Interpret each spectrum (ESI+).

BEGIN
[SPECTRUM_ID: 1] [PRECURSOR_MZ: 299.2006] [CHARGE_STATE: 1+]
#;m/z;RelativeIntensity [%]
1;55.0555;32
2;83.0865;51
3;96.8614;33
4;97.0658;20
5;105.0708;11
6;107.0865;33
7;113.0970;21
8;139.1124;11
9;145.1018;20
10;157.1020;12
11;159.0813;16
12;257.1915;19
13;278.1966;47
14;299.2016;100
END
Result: The ion is C20H27O2+.
Fragment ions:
  299.2016: C20H27O2+ (precursor)
  257.1915: C18H25O+ (C2H2O lost)
  159.0813: C11H11O+ (C9H16O lost)
  157.1020: C12H13+ (C8H14O2 lost)
  145.1018: C11H13+ (C9H14O2 lost)
  139.1124: C9H15O+ (C11H12O lost)
  113.0970: C7H13O+ (C13H14O lost)
  107.0865: C8H11+ (C12H16O2 lost)
  105.0708: C8H9+ (C12H18O2 lost)
  97.0658: C6H9O+
  83.0865: C6H11+
  55.0555: C4H7+

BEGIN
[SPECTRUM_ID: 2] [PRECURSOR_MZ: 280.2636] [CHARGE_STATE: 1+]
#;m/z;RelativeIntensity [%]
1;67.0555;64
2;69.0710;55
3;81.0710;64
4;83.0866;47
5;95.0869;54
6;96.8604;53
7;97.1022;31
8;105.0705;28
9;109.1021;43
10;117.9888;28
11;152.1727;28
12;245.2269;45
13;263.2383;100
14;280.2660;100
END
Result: The ion is C18H34NO+. Likely class: Fatty Acyls.
Fragment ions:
  280.2660: C18H34NO+ (precursor)
  263.2383: C18H31O+ (NH3 lost)
  245.2269: C18H29+ (H2O + NH3 lost)
  109.1021: C8H13+ (C10H21NO lost)
  105.0705: C8H9+ (C10H25NO lost)
  97.1022: C7H13+ (C11H21NO lost)
  95.0869: C7H11+ (C11H23NO lost)
  83.0866: C6H11+ (C12H23NO lost)
  81.0710: C6H9+ (C12H25NO lost)
  69.0710: C5H9+
  67.0555: C5H7+

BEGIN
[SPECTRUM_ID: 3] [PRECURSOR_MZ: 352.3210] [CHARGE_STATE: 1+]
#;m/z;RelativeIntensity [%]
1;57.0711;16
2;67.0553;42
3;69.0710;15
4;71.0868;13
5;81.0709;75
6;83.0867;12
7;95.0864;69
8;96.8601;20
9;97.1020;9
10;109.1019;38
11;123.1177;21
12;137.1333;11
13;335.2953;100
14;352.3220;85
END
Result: The ion is C22H42NO2+.
Fragment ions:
  352.3220: C22H42NO2+ (precursor)
  335.2953: C22H39O2+ (NH3 lost)
  137.1333: C10H17+
  123.1177: C9H15+
  109.1019: C8H13+
  97.1020: C7H13+
  95.0864: C7H11+
  83.0867: C6H11+
  81.0709: C6H9+
  71.0868: C5H11+
  69.0710: C5H9+
  67.0553: C5H7+
  57.0711: C4H9+

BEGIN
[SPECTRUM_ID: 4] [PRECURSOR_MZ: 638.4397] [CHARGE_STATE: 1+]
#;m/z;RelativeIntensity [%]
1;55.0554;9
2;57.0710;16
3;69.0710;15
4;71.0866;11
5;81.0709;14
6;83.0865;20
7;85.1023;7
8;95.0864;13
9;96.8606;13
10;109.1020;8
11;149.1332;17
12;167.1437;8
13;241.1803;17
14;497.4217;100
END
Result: The ion is C32H65NO9P+.
Fragment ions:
  497.4217: C30H57O5+ (C2H8NO4P lost)
  241.1803: C14H25O3+
  167.1437: C11H19O+
  149.1332: C11H17+
  109.1020: C8H13+
  95.0864: C7H11+
  85.1023: C6H13+
  83.0865: C6H11+
  81.0709: C6H9+
  71.0866: C5H11+
  69.0710: C5H9+
  57.0710: C4H9+
  55.0554: C4H7+

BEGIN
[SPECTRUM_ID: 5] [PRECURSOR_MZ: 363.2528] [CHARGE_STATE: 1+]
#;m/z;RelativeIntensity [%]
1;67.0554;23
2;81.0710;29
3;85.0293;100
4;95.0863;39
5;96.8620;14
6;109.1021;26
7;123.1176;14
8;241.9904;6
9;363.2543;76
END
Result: The ion is C22H35O4+.
Fragment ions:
  363.2543: C22H35O4+ (precursor)
  123.1176: C9H15+
  109.1021: C8H13+
  95.0863: C7H11+
  85.0293: C4H5O2+
  81.0710: C6H9+
  67.0554: C5H7+
